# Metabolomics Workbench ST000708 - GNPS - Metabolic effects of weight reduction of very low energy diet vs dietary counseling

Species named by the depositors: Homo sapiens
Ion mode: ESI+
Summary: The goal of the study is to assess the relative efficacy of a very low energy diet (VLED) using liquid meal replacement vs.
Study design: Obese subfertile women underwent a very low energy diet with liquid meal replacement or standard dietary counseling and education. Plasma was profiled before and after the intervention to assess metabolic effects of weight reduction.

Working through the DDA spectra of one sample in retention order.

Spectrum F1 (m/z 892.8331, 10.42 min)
74.108 6
88.113 137
551.500 8
577.518 103 C37H69O4+
579.533 18 C37H71O4+
593.523 12
827.658 44
857.690 15
857.711 35
857.824 10
889.984 10
892.820 999
-> Composition C56H110NO6+; not identified further. Confidence 0.93.

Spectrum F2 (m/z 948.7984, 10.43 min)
88.114 22
203.178 17
287.238 19 C20H31O+
341.304 30 C21H41O3+
603.537 120 C39H71O4+
627.532 166 C41H71O4+
647.500 58 C43H67O4+
649.505 23 C42H67NO4+•
649.536 26
651.530 19
879.738 16
931.745 19
931.773 32 C61H103O6+ (NH3 lost)
948.802 999 C61H106NO6+ precursor
-> Composition C61H106NO6+; not identified further. Likely class: Glycerolipids. Confidence 1.00.

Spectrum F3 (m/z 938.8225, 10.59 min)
577.510 15
591.532 158 C38H71O4+
617.547 53
623.502 17 C41H67O4+
625.516 19 C41H69O4+
627.527 17
639.538 30 C42H71O4+
641.541 16
651.526 22 C42H69NO4+•
856.737 175 C54H98NO6+ (C6H10 lost)
920.875 23
921.780 48
921.819 12
938.812 999 C60H108NO6+ precursor
-> Composition C60H108NO6+; not identified further. Likely class: Glycerolipids. Confidence 0.99.

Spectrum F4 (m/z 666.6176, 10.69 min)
135.116 76 C10H15+
147.116 97 C11H15+
161.132 112 C12H17+
175.147 72 C13H19+
233.226 72 C17H29+
243.210 111 C18H27+
257.226 69 C19H29+
259.241 75 C19H31+
287.273 79 C21H35+
369.351 999 C27H45+
370.157 65
370.751 176
370.902 71
666.616 158 C45H80NO2+ precursor
-> Level 3: CE 18:2 | C45H76O2 | [M+NH4]+. The chain is known only by its carbons and double bonds.

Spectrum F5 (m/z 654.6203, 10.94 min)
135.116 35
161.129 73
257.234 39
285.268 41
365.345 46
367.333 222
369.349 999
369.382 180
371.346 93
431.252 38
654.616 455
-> cholesteryl ester; CE 17:1; C44H76O2; [M+NH4]+. The chain is known only by its carbons and double bonds.

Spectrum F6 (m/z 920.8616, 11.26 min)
521.444 29 C32H59NO4+•
535.464 24
551.495 50
577.513 31
579.522 32
579.560 22
605.560 25
607.573 26
619.559 90
621.579 87 C40H77O4+
647.594 151 C42H79O4+
649.596 126
663.628 38 C43H83O4+
920.861 999 C58H114NO6+ precursor
-> Level 4: C58H114NO6+.

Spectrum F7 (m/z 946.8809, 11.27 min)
561.487 13 C36H65O4+
575.501 124 C37H67O4+
577.517 37 C37H69O4+
589.511 13
603.534 44 C39H71O4+
645.573 33 C41H75NO4+•
647.594 98
649.612 153 C42H81O4+
659.587 10
661.622 10
673.612 146 C44H81O4+
675.629 23 C44H83O4+
687.632 11 C45H83O4+
946.876 999 C60H116NO6+ precursor
-> Composition C60H116NO6+; not identified further. Confidence 1.00.

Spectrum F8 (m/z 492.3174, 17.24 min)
102.128 999 C6H16N+
307.111 42
363.172 108 C18H29NaO4P+
419.236 64
475.295 122 C26H45NaO4P+ (NH3 lost)
492.322 31 C26H48NNaO4P+ precursor
-> Ion C26H48NNaO4P+; neutral C26H48NO4P, RDBE 4; structure open.
